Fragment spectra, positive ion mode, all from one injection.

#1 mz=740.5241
strong (>30%): 306.279 [C20H36NO+]
medium (5-30%): 307.282 308.288 337.274 [C21H37O3+] 601.519 [C39H69O4+] 603.535 [C39H71O4+]
weak (<5%): 602.525 604.540
ID: [M+H]+ of C41H74NO8P: LNAPE 18:2/N-18:2, CCCCCC=CCC=CCCCCCCCC(=O)NCCOP(=O)(O)OCC(O)COC(=O)CCCCCCCC=CCC=CCCCCC, or an isomer much like it. Estimated probability 0.94. Observed at 561 s.
Candidates for C41H74NO8P [M+H]+, with the chance of each: LNAPE 18:2/N-18:2, CCCCCC=CCC=CCCCCCCCC(=O)NCCOP(=O)(O)OCC(O)COC(=O)CCCCCCCC=CCC=CCCCCC, p=0.35; not listed, p=0.65

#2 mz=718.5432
strong (>30%): 575.504 [C37H67O4+] 576.507 577.520 [C37H69O4+] 578.521
medium (5-30%): 95.086 109.102 [C8H13+] 184.067 239.236 [C16H31O+] 265.248 282.286 306.278 [C20H36NO+] 308.291 313.277 339.288 [C21H39O3+] 579.527 621.492
weak (<5%): 121.099 135.118 163.150 247.237 263.236 304.264 337.268 538.479 549.484 575.396 599.497
ID: Ion C39H77NO8P+, likely [M+H]+ of C39H76NO8P; structure open. Estimated probability 0.94. Observed at 563 s.

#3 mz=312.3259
strong (>30%): 312.326
medium (5-30%): 88.076 [C4H10NO+]
weak (<5%): 149.059 310.320
ID: The ion is C20H42NO+. Estimated probability 0.98. Observed at 565 s.

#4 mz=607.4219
strong (>30%): 177.054 [C10H9O3+]
medium (5-30%): 145.028 [C9H5O2+] 178.057
weak (<5%): 277.214 313.269
ID: The ion is C35H59O8+. Estimated probability 0.99. Observed at 567 s.

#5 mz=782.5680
strong (>30%): 146.981 [C2H5NaO4P+] 184.073 782.568 [C42H82NNaO8P+ precursor]
medium (5-30%): 577.520 [C37H69O4+] 578.523 599.502 600.506 723.494 [C39H73NaO8P+] 724.497
weak (<5%): 86.097 164.992 185.076 725.500
ID: The ion is C42H82NNaO8P+. Estimated probability 0.97. Observed at 573 s.

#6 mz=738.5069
strong (>30%): 597.488 [C39H65O4+] 598.492
medium (5-30%): 184.073 [C5H15NO4P+] 599.494
weak (<5%): 95.086 109.102 121.101 [C9H13+] 135.117 149.132 185.077 261.221 263.237 [C18H31O+] 304.263 306.278 [C20H36NO+] 335.256 337.273 735.455 736.540
ID: The ion is C41H73NO8P+. Estimated probability 1.00. Observed at 606 s.

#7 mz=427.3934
strong (>30%): 95.085 [C7H11+] 107.085 [C8H11+] 109.101 [C8H13+] 121.101 [C9H13+] 123.116 [C9H15+] 133.100 135.116 [C10H15+] 137.133 [C10H17+] 147.117 [C11H15+] 149.133 [C11H17+] 161.133 [C12H17+] 163.147 [C12H19+] 177.162 191.179 [C14H23+] 217.194 [C16H25+] 427.393 [C30H51O+ precursor]
medium (5-30%): 81.071 [C6H9+] 83.087 93.071 105.069 [C8H9+] 119.084 159.118 162.134 173.130 175.148 [C13H19+] 179.142 [C12H19O+] 187.146 189.165 [C14H21+] 201.164 [C15H21+] 203.180 [C15H23+] 205.194 [C15H25+] 215.178 [C16H23+] 229.193 243.211 [C18H27+] 271.241 [C20H31+] 409.380
ID: Ion C30H51O+, likely [M+H]+ of C30H50O; structure open. Estimated probability 0.92. Observed at 611 s.
Candidates for C30H50O [M+H]+, with the chance of each: Friedelin, CC1C(=O)CCC2C1(C)CCC1C2(C)CCC2(C)C3CC(C)(C)CCC3(C)CCC12C, p=0.48; Germanicol, CC1(C)C=C2C3CCC4C5(C)CCC(O)C(C)(C)C5CCC4(C)C3(C)CCC2(C)CC1, p=0.08; CC1C(=O)CCC2C1(C)CCC1(C)C3(C)CCC4(C)CCC(C)(C)CC4C3CCC21C, p=0.05; CC1CC(C)(C)CC2C1CCC1(C)C3CCC4(C)C(C)C(=O)CCC4C3(C)CCC21C, p=0.03; not listed, p=0.36

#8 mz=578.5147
strong (>30%): 262.253 [C18H32N+] 280.264 [C18H34NO+] 298.272 [C18H36NO2+] 316.286 [C18H38NO3+] 560.504 [C36H66NO3+] 561.507
medium (5-30%): 60.048 81.070 [C6H9+] 95.085 [C7H11+] 107.085 [C8H11+] 109.102 [C8H13+] 121.101 [C9H13+] 123.118 [C9H15+] 135.117 [C10H15+] 137.132 [C10H17+] 149.134 245.226 [C18H29+] 250.254 263.238 [C18H31O+] 279.231 [C18H31O2+] 281.268 299.277 317.289 322.272 [C20H36NO2+] 542.494 [C36H64NO2+] 543.497 562.509 578.516 [C36H68NO4+ precursor]
weak (<5%): 97.102 105.071 [C8H9+] 119.085 [C9H11+] 161.134 163.149 219.207 261.221 [C18H29O+] 304.260
ID: The ion is C36H68NO4+. Estimated probability 1.00. Observed at 619 s.

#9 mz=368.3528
strong (>30%): 282.315 [C19H40N+]
medium (5-30%): 283.320 284.297 326.342 [C21H44NO+]
weak (<5%): 298.312 308.332 [C21H42N+] 324.326
ID: The ion is C23H46NO2+. Estimated probability 0.99. Observed at 630 s.

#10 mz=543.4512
strong (>30%): 175.086 [C10H11N2O+] 176.070 [C10H10NO2+] 191.081 [C10H11N2O2+]
medium (5-30%): 146.060 [C9H8NO+] 158.060 [C10H8NO+] 162.054 [C9H8NO2+] 164.070 [C9H10NO2+] 173.071 [C10H9N2O+] 174.055 [C10H8NO2+] 177.073 192.083 193.097 [C10H13N2O2+] 525.442 [C34H57N2O2+] 526.442 541.437 543.453 [C34H59N2O3+ precursor]
weak (<5%): 148.041 148.074 157.075 160.078 194.100 527.438
ID: Ion C34H59N2O3+, likely [M+H]+ of C34H58N2O3; structure open. Class: Indoles and derivatives. Estimated probability 0.93. Observed at 632 s.
Candidates for C34H58N2O3 [M+H]+, with the chance of each: n-lignoceroyl-4,5-dihydroxytryptamine, CCCCCCCCCCCCCCCCCCCCCCCC(=O)NCCc1c[nH]c2ccc(O)c(O)c12, p=0.27; CCCCCCCCCCCCCCCCCCCCCCCC(=O)NCCc1c[nH]c2cc(O)c(O)cc12 (in silico), p=0.06; CCCCCCCCCCCCCCCCCCCCCCCC(=O)NCCc1c[nH]c2c(O)cc(O)cc12 (in silico), p=0.04; N-[2-(4,5-dihydroxy-1H-indol-2-yl)ethyl]tetracosanamide, CCCCCCCCCCCCCCCCCCCCCCCC(=O)NCCc1cc2c(O)c(O)ccc2[nH]1, p=0.04; not listed, p=0.59

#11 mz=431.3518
strong (>30%): 151.074 [C9H11O2+] 165.091 [C10H13O2+] 167.070 [C9H11O3+]
medium (5-30%): 137.059 [C8H9O2+] 161.060 [C10H9O2+] 165.054 [C9H9O3+] 168.073 177.090 179.070 [C10H11O3+] 179.107 [C11H15O2+] 181.086 [C10H13O3+] 189.090 [C12H13O2+] 191.106 [C12H15O2+] 193.086 [C11H13O3+] 203.107 [C13H15O2+] 205.122 [C13H17O2+] 207.101 [C12H15O3+] 217.123 [C14H17O2+] 221.117 [C13H17O3+] 429.373 431.351 [C28H47O3+ precursor]
weak (<5%): 135.080 139.076 147.080 149.060 149.097 152.078 161.096 163.110 175.075 [C11H11O2+] 175.111 [C12H15O+] 189.126 [C13H17O+] 192.079 219.136 235.132 [C14H19O3+] 413.343
ID: Best ion formula, uncertain: C28H47O3+. Estimated probability 0.72. Observed at 641 s.

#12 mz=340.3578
strong (>30%): 340.357 [C22H46NO+ precursor]
medium (5-30%): 322.348 [C22H44N+]
weak (<5%): 83.086 [C6H11+] 95.086 [C7H11+] 97.101 [C7H13+] 323.354
ID: Ion C22H46NO+, likely [M+H]+ of C22H45NO; structure open. Estimated probability 0.71. Observed at 653 s.
Candidates for C22H45NO [M+H]+, with the chance of each: 1-aminodocos-13-en-2-ol, CCCCCCCCC=CCCCCCCCCCCC(O)CN, p=0.22; not listed, p=0.78

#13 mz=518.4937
strong (>30%): 262.253 [C18H32N+]
medium (5-30%): 250.253 [C17H32N+] 263.257 280.263 [C18H34NO+]
weak (<5%): 94.064 120.080 256.265 281.268 518.493 [C34H64NO2+ precursor]
ID: Ion C34H64NO2+, likely [M+H-H2O]+ of C34H65NO3; structure open. Estimated probability 0.99. Observed at 658 s.

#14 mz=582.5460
strong (>30%): 264.268 [C18H34N+] 282.279 [C18H36NO+] 300.290 [C18H38NO2+] 318.300 [C18H40NO3+] 564.536 [C36H70NO3+] 565.536
medium (5-30%): 135.115 252.269 [C17H34N+] 265.255 270.279 [C17H36NO+] 283.283 301.292 319.307 546.523 [C36H68NO2+] 547.530 566.547 582.547 [C36H72NO4+ precursor]
weak (<5%): 95.086 97.102 109.102 121.101 149.134 155.143 160.073 247.242 254.284 262.250 266.257 284.284 299.276 306.280 528.507 579.353 580.349
ID: The ion is C36H72NO4+. Estimated probability 1.00. Observed at 665 s.

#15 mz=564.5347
strong (>30%): 262.252 [C18H32N+] 266.284 [C18H36N+] 284.295 [C18H38NO+] 546.525 [C36H68NO2+]
medium (5-30%): 95.086 [C7H11+] 250.253 [C17H32N+] 263.255 267.286 280.264 [C18H34NO+] 285.298 302.304 [C18H40NO2+] 547.528
weak (<5%): 81.071 83.087 109.102 123.117 135.114 245.224 254.285 264.261 281.264 282.279 528.514 [C36H66NO+] 529.516 544.513 548.533 564.534 [C36H70NO3+ precursor]
ID: Ion C36H70NO3+, likely [M+H]+ of C36H69NO3; structure open. Estimated probability 0.90. Observed at 671 s.

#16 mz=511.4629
strong (>30%): 144.080 [C10H10N+]
medium (5-30%): 145.083 161.107 [C10H13N2+] 508.579 509.587
weak (<5%): 282.282 368.387 [C24H50NO+] 494.438 [C34H56NO+] 511.464 [C34H59N2O+ precursor]
ID: [M+H]+ of tryptamine-C24:0 (C34H58N2O); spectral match. CCCCCCCCCCCCCCCCCCCCCCCC(=O)NCCc1c[nH]c2ccccc12 Chain isomers are possible. Observed at 673 s.

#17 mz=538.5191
strong (>30%): 256.263 [C16H34NO+] 264.270 282.279 [C18H36NO+] 520.509 [C34H66NO2+] 521.513
medium (5-30%): 109.100 121.100 135.116 [C10H15+] 144.079 257.267 262.255 265.269 283.282 300.291 502.497 [C34H64NO+] 522.516
weak (<5%): 79.055 93.070 95.086 [C7H11+] 107.083 149.133 247.242 [C18H31+] 252.269 299.305 301.293 503.499 535.333 536.323 536.577 538.513 [C34H68NO3+ precursor]
ID: Cer 18:1;O2/16:0, C34H67NO3, [M+H]+; ceramide by its class-specific fragments. Double-bond positions are not determined. Observed at 674 s.

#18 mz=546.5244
strong (>30%): 264.269 [C18H34N+]
medium (5-30%): 120.080 252.269 [C17H34N+] 265.272 282.279 [C18H36NO+] 493.999
weak (<5%): 166.082
ID: [M+H-H2O]+ of Cer 18:1;O2/18:1, C36H69NO3 (rule-based lipid annotation). Observed at 688 s.

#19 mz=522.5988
strong (>30%): 522.597 [C36H76N+ precursor]
medium (5-30%): 268.299 [C18H38N+]
weak (<5%): 269.304 286.310 506.532 520.580
ID: The ion is C36H76N+. Estimated probability 0.98. Observed at 742 s.

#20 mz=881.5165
strong (>30%): 283.018 [C6H13NaO9P+] 881.514 [C45H79NaO13P+ precursor]
medium (5-30%): 284.023 286.990 599.504 [C39H67O4+] 600.507 621.486 879.495
weak (<5%): 265.008 603.535 622.488
ID: Ion C45H79NaO13P+, likely [M+Na]+ of C45H79O13P; structure open. Estimated probability 0.97. Observed at 789 s.

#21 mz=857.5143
strong (>30%): 283.018 [C6H13NaO9P+] 599.504 [C39H67O4+]
medium (5-30%): 284.022 575.503 576.507 577.518 597.485 600.507 855.498 857.514 [C43H79NaO13P+ precursor]
weak (<5%): 263.236 337.274 573.489 578.520 598.490 601.511 603.534
ID: [M+Na]+ of PI 34:2, C43H79O13P. Estimated probability 0.98. Observed at 790 s.

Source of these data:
Source given for the study: food metagenome
Acquired on: maXis
Preparation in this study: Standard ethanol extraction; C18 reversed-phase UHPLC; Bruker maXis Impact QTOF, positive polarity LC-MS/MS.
Extract: ethanol
Method: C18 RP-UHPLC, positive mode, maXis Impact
Dataset: GFOP - Food - Plate11 grain nut
